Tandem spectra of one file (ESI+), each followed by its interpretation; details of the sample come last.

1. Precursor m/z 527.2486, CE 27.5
95.0860[4] <C7H11+> / 151.0753[64] <C9H11O2+> / 159.0804[4] <C11H11O+> / 163.0754[4] <C10H11O2+> / 177.0909[52] <C11H13O2+> / 191.1064[5] <C12H15O2+> / 205.1223[11] <C13H17O2+> / 233.1535[100] <C15H21O2+>
Composition C26H39O11+; not identified further.

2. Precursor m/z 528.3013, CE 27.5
55.0551[11] <C4H7+> / 57.0342[6] <C3H5O+> / 57.0708[15] <C4H9+> / 59.0498[7] <C3H7O+> / 67.0548[4] <C5H7+> / 69.0343[25] <C4H5O+> / 69.0707[62] <C5H9+> / 70.0479[8] / 71.0499[7] <C4H7O+> / 71.0863[11] <C5H11+> / 73.0655[14] <C4H9O+> / 81.0705[5] <C6H9+> / 83.0862[5] <C6H11+> / 85.0290[19] <C4H5O2+> / 85.1018[5] <C6H13+> / 87.0446[10] <C4H7O2+> / 89.0602[36] <C4H9O2+> / 91.0549[6] <C7H7+> / 93.0705[7] <C7H9+> / 95.0860[6] <C7H11+> / 97.0288[18] <C5H5O2+> / 105.0704[5] <C8H9+> / 107.0857[6] <C8H11+> / 111.1171[90] <C8H15+> / 115.0394[15] <C5H7O3+> / 121.1016[6] <C9H13+> / 129.1275[100] <C8H17O+> / 133.0497[17] <C5H9O4+> / 142.0777[4] / 147.1164[6] <C11H15+> / 157.1014[14] <C12H13+> / 199.1695[23] <C12H23O2+> / 217.1796[29] <C12H25O3+> / 308.0683[4] / 367.0817[7]
C23H46NO12+; most likely C23H42O12 as [M+NH4]+. No structure assigned.

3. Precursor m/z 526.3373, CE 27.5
55.0551[35] <C4H7+> / 57.0342[19] <C3H5O+> / 67.0550[94] <C5H7+> / 69.0704[24] <C5H9+> / 79.0549[100] <C6H7+> / 81.0341[68] <C5H5O+> / 81.0704[70] <C6H9+> / 83.0496[21] <C5H7O+> / 83.0860[24] <C6H11+> / 85.0289[19] <C4H5O2+> / 91.0547[72] <C7H7+> / 93.0703[78] <C7H9+> / 95.0498[42] <C6H7O+> / 95.0861[40] <C7H11+> / 105.0701[62] <C8H9+> / 107.0857[26] <C8H11+> / 109.1015[19] <C8H13+> / 117.0700[19] <C9H9+> / 119.0855[42] <C9H11+> / 121.1011[20] <C9H13+> / 129.0699[32] <C10H9+> / 131.0853[18] <C10H11+> / 133.1009[22] <C10H13+> / 143.0853[17] <C11H11+> / 145.1010[19] <C11H13+> / 147.1171[47] <C11H15+> / 157.1012[19] <C12H13+> / 171.1163[30] <C13H15+> / 193.1223[42] <C12H17O2+> / 207.1372[32] <C13H19O2+> / 211.1325[55] <C12H19O3+> / 267.1593[30] <C15H23O4+> / 281.1750[83] <C16H25O4+> / 285.1688[41] / 473.2897[51] <C28H41O6+> / 491.2993[62]
C28H48NO8+; most likely C28H44O8 as [M+NH4]+. No structure assigned.

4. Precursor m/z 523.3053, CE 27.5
57.0708[6] <C4H9+> / 67.0551[6] <C5H7+> / 81.0342[9] <C5H5O+> / 81.0704[9] <C6H9+> / 91.0548[6] <C7H7+> / 95.0497[5] <C6H7O+> / 95.0862[5] <C7H11+> / 109.1014[4] <C8H13+> / 181.0494[100] <C9H9O4+> / 183.0654[4] <C9H11O4+> / 193.1225[6] <C12H17O2+> / 209.0808[9] <C11H13O4+> / 267.1586[7] <C15H23O4+> / 313.2730[7]
The ion is best explained as C32H43O6+.

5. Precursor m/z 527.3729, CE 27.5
55.0551[16] <C4H7+> / 67.0550[30] <C5H7+> / 69.0707[10] <C5H9+> / 79.0549[18] <C6H7+> / 81.0342[5] <C5H5O+> / 81.0705[21] <C6H9+> / 83.0861[7] <C6H11+> / 91.0547[19] <C7H7+> / 93.0704[19] <C7H9+> / 95.0860[14] <C7H11+> / 105.0703[18] <C8H9+> / 107.0859[9] <C8H11+> / 109.1015[9] <C8H13+> / 117.0701[9] <C9H9+> / 119.0858[13] <C9H11+> / 121.1014[6] <C9H13+> / 129.0700[13] <C10H9+> / 131.0856[20] <C10H11+> / 133.1013[8] <C10H13+> / 143.0855[19] <C11H11+> / 145.1012[15] <C11H13+> / 147.1169[5] <C11H15+> / 155.0855[13] <C12H11+> / 157.1013[14] <C12H13+> / 159.1168[5] <C12H15+> / 169.1013[13] <C13H13+> / 171.1169[10] <C13H15+> / 181.1011[8] <C14H13+> / 183.1170[8] <C14H15+> / 185.1325[7] <C14H17+> / 197.1328[7] <C15H17+> / 417.3163[7] <C30H41O+> / 435.3256[21] <C30H43O2+> / 453.3370[8] <C30H45O3+> / 509.3632[9] <C33H49O4+> / 527.3732[100] <C33H51O5+ precursor>
Composition C33H51O5+; not identified further.

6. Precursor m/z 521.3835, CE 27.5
55.0551[30] <C4H7+> / 57.0344[6] <C3H5O+> / 57.0708[5] <C4H9+> / 67.0550[41] <C5H7+> / 69.0707[31] <C5H9+> / 71.0500[5] <C4H7O+> / 79.0549[23] <C6H7+> / 81.0342[39] <C5H5O+> / 81.0705[44] <C6H9+> / 83.0498[8] <C5H7O+> / 83.0862[31] <C6H11+> / 85.0291[20] <C4H5O2+> / 91.0548[19] <C7H7+> / 93.0704[25] <C7H9+> / 95.0497[18] <C6H7O+> / 95.0860[30] <C7H11+> / 97.1016[13] <C7H13+> / 105.0703[12] <C8H9+> / 107.0860[11] <C8H11+> / 109.1016[10] <C8H13+> / 111.0807[10] <C7H11O+> / 119.0858[11] <C9H11+> / 121.1014[19] <C9H13+> / 123.1171[6] <C9H15+> / 129.0703[4] <C10H9+> / 131.0859[7] <C10H11+> / 133.1009[5] <C10H13+> / 135.1169[11] <C10H15+> / 147.1168[9] <C11H15+> / 157.1012[8] <C12H13+> / 175.1120[8] <C12H15O+> / 193.1225[43] <C12H17O2+> / 211.1329[50] <C12H19O3+> / 237.2211[8] <C16H29O+> / 267.1597[5] <C15H23O4+> / 521.3837[100] <C31H53O6+ precursor>
Composition C31H53O6+; not identified further.

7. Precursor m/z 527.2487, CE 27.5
95.0861[4] <C7H11+> / 135.0808[4] <C9H11O+> / 151.0754[63] <C9H11O2+> / 163.0752[4] <C10H11O2+> / 177.0910[50] <C11H13O2+> / 191.1065[5] <C12H15O2+> / 205.1223[11] <C13H17O2+> / 233.1536[100] <C15H21O2+>
Composition C26H39O11+; not identified further.

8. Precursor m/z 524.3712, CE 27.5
57.0707[5] <C4H9+> / 60.0816[17] <C3H10N+> / 71.0738[6] / 86.0971[50] <C5H12N+> / 104.1074[98] <C5H14NO+> / 125.0000[26] <C2H6O4P+> / 184.0734[100] <C5H15NO4P+> / 506.3607[9] <C26H53NO6P+> / 524.3695[29] <C26H55NO7P+ precursor>
lysophosphatidylcholine; LPC 18:0; C26H54NO7P; [M+H]+.

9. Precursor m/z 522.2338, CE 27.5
69.0343[19] <C4H5O+> / 81.0341[10] <C5H5O+> / 85.0290[51] <C4H5O2+> / 91.0548[15] <C7H7+> / 97.0288[17] <C5H5O2+> / 103.0547[9] <C8H7+> / 105.0700[9] <C8H9+> / 107.0495[72] <C7H7O+> / 108.0574[11] <C7H8O+•> / 121.0649[29] <C8H9O+> / 127.0392[9] <C6H7O3+> / 131.0494[23] <C9H7O+> / 133.0648[14] <C9H9O+> / 137.0599[29] <C8H9O2+> / 145.0647[20] <C10H9O+> / 146.0726[100] <C10H10O+•> / 147.0806[58] <C10H11O+> / 151.0750[22] <C9H11O2+> / 157.0649[10] <C11H9O+> / 159.0803[9] <C11H11O+> / 161.0959[11] <C11H13O+> / 163.0752[31] <C10H11O2+> / 175.0755[88] <C11H11O2+> / 189.0906[9] <C12H13O2+> / 193.0860[56] <C11H13O3+> / 201.0908[9] <C13H13O2+> / 205.0862[19] <C12H13O3+> / 207.1015[8] <C12H15O3+> / 229.0861[37] <C14H13O3+> / 241.0852[12] / 267.1014[36] <C17H15O3+> / 295.1321[14] / 307.1328[39] / 313.1430[24] <C19H21O4+> / 325.1433[99] <C20H21O4+> / 343.1538[57] <C20H23O5+>
C26H36NO10+; most likely C26H32O10 as [M+NH4]+. No structure assigned.

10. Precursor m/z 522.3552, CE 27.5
60.0816[6] <C3H10N+> / 86.0970[30] <C5H12N+> / 125.0000[20] <C2H6O4P+> / 184.0733[100] <C5H15NO4P+>
[M+H]+ of LPC 18:1, C26H52NO7P (rule-based lipid annotation).

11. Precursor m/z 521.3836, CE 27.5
55.0551[34] <C4H7+> / 57.0344[8] <C3H5O+> / 57.0706[6] <C4H9+> / 67.0550[48] <C5H7+> / 69.0707[38] <C5H9+> / 79.0549[28] <C6H7+> / 81.0342[41] <C5H5O+> / 81.0705[55] <C6H9+> / 83.0498[8] <C5H7O+> / 83.0862[34] <C6H11+> / 85.0291[20] <C4H5O2+> / 91.0548[20] <C7H7+> / 93.0704[28] <C7H9+> / 95.0497[21] <C6H7O+> / 95.0860[32] <C7H11+> / 97.0652[5] <C6H9O+> / 97.1017[14] <C7H13+> / 105.0704[14] <C8H9+> / 107.0860[15] <C8H11+> / 109.1015[15] <C8H13+> / 111.0807[10] <C7H11O+> / 119.0858[13] <C9H11+> / 121.1015[22] <C9H13+> / 123.1173[7] <C9H15+> / 129.0700[7] <C10H9+> / 131.0859[7] <C10H11+> / 133.1013[8] <C10H13+> / 135.1167[10] <C10H15+> / 147.1165[11] <C11H15+> / 157.1013[9] <C12H13+> / 175.1116[8] <C12H15O+> / 181.0492[7] <C9H9O4+> / 193.1224[47] <C12H17O2+> / 211.1328[49] <C12H19O3+> / 237.2213[8] <C16H29O+> / 521.3837[100] <C31H53O6+ precursor>
Composition C31H53O6+; not identified further.

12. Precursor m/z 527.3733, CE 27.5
55.0551[16] <C4H7+> / 67.0550[23] <C5H7+> / 69.0706[10] <C5H9+> / 79.0549[18] <C6H7+> / 81.0706[21] <C6H9+> / 83.0861[6] <C6H11+> / 91.0548[17] <C7H7+> / 93.0704[16] <C7H9+> / 95.0861[13] <C7H11+> / 105.0704[14] <C8H9+> / 107.0859[9] <C8H11+> / 109.1016[7] <C8H13+> / 117.0701[10] <C9H9+> / 119.0858[11] <C9H11+> / 121.1015[7] <C9H13+> / 129.0699[14] <C10H9+> / 131.0856[18] <C10H11+> / 143.0857[14] <C11H11+> / 145.1011[16] <C11H13+> / 155.0854[12] <C12H11+> / 157.1013[16] <C12H13+> / 159.1170[10] <C12H15+> / 169.1012[13] <C13H13+> / 171.1168[14] <C13H15+> / 173.1324[6] <C13H17+> / 181.1012[7] <C14H13+> / 183.1170[12] <C14H15+> / 185.1324[12] <C14H17+> / 195.1171[6] <C15H15+> / 197.1326[8] <C15H17+> / 199.1479[6] <C15H19+> / 417.3149[7] <C30H41O+> / 435.3257[24] <C30H43O2+> / 453.3366[9] <C30H45O3+> / 509.3618[12] <C33H49O4+> / 527.3732[100] <C33H51O5+ precursor>
Composition C33H51O5+; not identified further.

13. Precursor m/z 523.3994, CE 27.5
55.0549[23] <C4H7+> / 57.0343[21] <C3H5O+> / 57.0707[52] <C4H9+> / 67.0549[45] <C5H7+> / 69.0705[22] <C5H9+> / 71.0863[34] <C5H11+> / 79.0548[22] <C6H7+> / 81.0341[100] <C5H5O+> / 81.0705[48] <C6H9+> / 83.0860[28] <C6H11+> / 85.1018[20] <C6H13+> / 91.0548[39] <C7H7+> / 93.0703[29] <C7H9+> / 95.0495[30] <C6H7O+> / 95.0860[36] <C7H11+> / 105.0702[29] <C8H9+> / 107.0859[15] <C8H11+> / 109.1015[24] <C8H13+> / 119.0857[20] <C9H11+> / 121.1013[12] <C9H13+> / 123.1166[11] <C9H15+> / 131.0857[19] <C10H11+> / 133.1010[12] <C10H13+> / 147.1169[18] <C11H15+> / 157.1010[20] <C12H13+> / 175.1121[12] <C12H15O+> / 179.0338[20] <C9H7O4+> / 181.0497[90] <C9H9O4+> / 193.1224[70] <C12H17O2+> / 209.0809[47] <C11H13O4+> / 211.1328[17] <C12H19O3+> / 267.1588[77] <C15H23O4+> / 285.1129[14] / 313.2737[74] <C19H37O3+> / 505.3885[47] <C31H53O5+> / 523.4033[36] <C31H55O6+ precursor>
Composition C31H55O6+; not identified further.

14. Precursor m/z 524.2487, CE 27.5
69.0342[19] <C4H5O+> / 71.0497[38] <C4H7O+> / 79.0548[20] <C6H7+> / 81.0341[19] <C5H5O+> / 81.0705[25] <C6H9+> / 85.0290[67] <C4H5O2+> / 91.0548[33] <C7H7+> / 93.0703[24] <C7H9+> / 105.0704[23] <C8H9+> / 107.0495[43] <C7H7O+> / 107.0860[28] <C8H11+> / 109.0289[20] <C6H5O2+> / 109.1015[20] <C8H13+> / 119.0495[24] <C8H7O+> / 121.0648[23] <C8H9O+> / 121.1012[22] <C9H13+> / 131.0493[32] <C9H7O+> / 133.1013[59] <C10H13+> / 134.1047[28] / 137.0597[100] <C8H9O2+> / 137.0962[50] <C9H13O+> / 138.0912[23] / 151.0754[56] <C9H11O2+> / 153.0181[70] <C7H5O4+> / 154.0215[26] / 156.1020[35] <C8H14NO2+> / 161.0598[19] <C10H9O2+> / 163.0757[36] <C10H11O2+> / 177.0908[20] <C11H13O2+> / 189.0916[22] <C12H13O2+> / 191.1425[26] <C13H19O+> / 192.1460[19] / 207.0658[25] <C11H11O4+> / 235.1333[18] <C14H19O3+> / 253.1439[22] <C14H21O4+> / 331.1531[89]
Composition C26H38NO10+; not identified further.

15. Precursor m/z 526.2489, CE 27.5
59.0500[8] <C3H7O+> / 67.0551[6] <C5H7+> / 69.0344[9] <C4H5O+> / 79.0548[9] <C6H7+> / 81.0706[25] <C6H9+> / 85.0290[11] <C4H5O2+> / 91.0548[15] <C7H7+> / 93.0706[12] <C7H9+> / 95.0862[22] <C7H11+> / 97.0290[5] <C5H5O2+> / 97.0651[7] <C6H9O+> / 105.0703[8] <C8H9+> / 107.0497[4] <C7H7O+> / 107.0860[7] <C8H11+> / 109.0287[9] <C6H5O2+> / 109.1016[9] <C8H13+> / 119.0491[4] <C8H7O+> / 121.1014[100] <C9H13+> / 123.0807[14] <C8H11O+> / 123.1171[21] <C9H15+> / 125.0600[5] <C7H9O2+> / 136.0755[9] / 137.0961[4] <C9H13O+> / 139.1119[13] <C9H15O+> / 145.0494[5] <C6H9O4+> / 149.0961[13] <C10H13O+> / 165.0552[7] <C9H9O3+> / 165.0910[7] <C10H13O2+> / 167.1068[63] <C10H15O2+> / 182.0814[10] <C9H12NO3+> / 183.1013[12] <C10H15O3+> / 185.1177[5] <C10H17O3+> / 231.0773[9] / 232.0794[7] / 233.0822[4] / 311.1480[5]
C22H40NO13+; most likely C22H36O13 as [M+NH4]+. No structure assigned.
Chance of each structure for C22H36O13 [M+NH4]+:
- 0.20 CC(=CCOC1OC(CO)C(O)C(O)C1O)CCC=C(C)C(=O)OC1OC(CO)C(O)C(O)C1O
- 0.03 6-O-Oleuropeoylsucrose, CC(C)(O)C1CC=C(C(=O)OCC2OC(OC3(CO)OC(CO)C(O)C3O)C(O)C(O)C2O)CC1
- 0.77 not listed

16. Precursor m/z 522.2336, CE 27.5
69.0342[18] <C4H5O+> / 70.0636[11] / 81.0341[14] <C5H5O+> / 85.0290[58] <C4H5O2+> / 91.0548[19] <C7H7+> / 97.0289[21] <C5H5O2+> / 107.0495[64] <C7H7O+> / 108.0573[13] <C7H8O+•> / 119.0496[13] <C8H7O+> / 121.0651[29] <C8H9O+> / 127.0393[12] <C6H7O3+> / 131.0492[24] <C9H7O+> / 137.0599[25] <C8H9O2+> / 145.0649[20] <C10H9O+> / 146.0726[93] <C10H10O+•> / 147.0443[14] <C9H7O2+> / 147.0804[53] <C10H11O+> / 151.0757[17] <C9H11O2+> / 153.0181[26] <C7H5O4+> / 159.0806[12] <C11H11O+> / 161.0962[13] <C11H13O+> / 163.0754[39] <C10H11O2+> / 175.0393[10] <C10H7O3+> / 175.0755[85] <C11H11O2+> / 193.0861[58] <C11H13O3+> / 205.0859[26] <C12H13O3+> / 207.0645[17] <C11H11O4+> / 208.0689[15] / 229.0860[32] <C14H13O3+> / 241.0860[11] <C15H13O3+> / 267.1016[45] <C17H15O3+> / 295.1329[13] <C19H19O3+> / 307.1326[35] / 313.1427[26] / 325.1436[100] <C20H21O4+> / 343.1540[62] <C20H23O5+>
C26H36NO10+; most likely C26H32O10 as [M+NH4]+. No structure assigned.

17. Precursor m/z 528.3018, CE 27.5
55.0552[11] <C4H7+> / 57.0344[6] <C3H5O+> / 57.0708[15] <C4H9+> / 69.0343[8] <C4H5O+> / 69.0707[58] <C5H9+> / 71.0499[6] <C4H7O+> / 71.0863[11] <C5H11+> / 73.0292[10] <C3H5O2+> / 73.0656[11] <C4H9O+> / 85.0291[15] <C4H5O2+> / 89.0603[33] <C4H9O2+> / 97.0290[12] <C5H5O2+> / 111.1172[85] <C8H15+> / 115.0393[5] <C5H7O3+> / 129.1276[100] <C8H17O+> / 133.0498[5] <C5H9O4+> / 199.1693[21] <C12H23O2+> / 217.1797[26] <C12H25O3+>
C23H46NO12+; most likely C23H42O12 as [M+NH4]+. No structure assigned.

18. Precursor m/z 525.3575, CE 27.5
55.0551[17] <C4H7+> / 67.0551[24] <C5H7+> / 69.0707[11] <C5H9+> / 79.0549[18] <C6H7+> / 81.0705[23] <C6H9+> / 83.0863[8] <C6H11+> / 91.0548[20] <C7H7+> / 93.0704[15] <C7H9+> / 95.0861[14] <C7H11+> / 105.0703[19] <C8H9+> / 109.1016[8] <C8H13+> / 117.0701[10] <C9H9+> / 119.0859[12] <C9H11+> / 129.0701[15] <C10H9+> / 131.0856[17] <C10H11+> / 141.0700[10] <C11H9+> / 143.0856[19] <C11H11+> / 145.1012[13] <C11H13+> / 155.0855[21] <C12H11+> / 157.1013[19] <C12H13+> / 167.0857[11] <C13H11+> / 169.1012[24] <C13H13+> / 171.1169[14] <C13H15+> / 181.1013[15] <C14H13+> / 183.1169[20] <C14H15+> / 185.1328[9] <C14H17+> / 195.1168[16] <C15H15+> / 197.1325[13] <C15H17+> / 207.1169[7] <C16H15+> / 209.1326[12] <C16H17+> / 211.1487[7] <C16H19+> / 415.2987[11] / 433.3103[26] <C30H41O2+> / 451.3210[14] <C30H43O3+> / 507.3466[16] <C33H47O4+> / 525.3575[100] <C33H49O5+ precursor>
Composition C33H49O5+; not identified further.

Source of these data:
Source given for the study: Carya illinoinensis
Acquired on: Q Exactive
Title: Reference metabolome of Carya illinoinensis, several tissues, redundant spectra removed
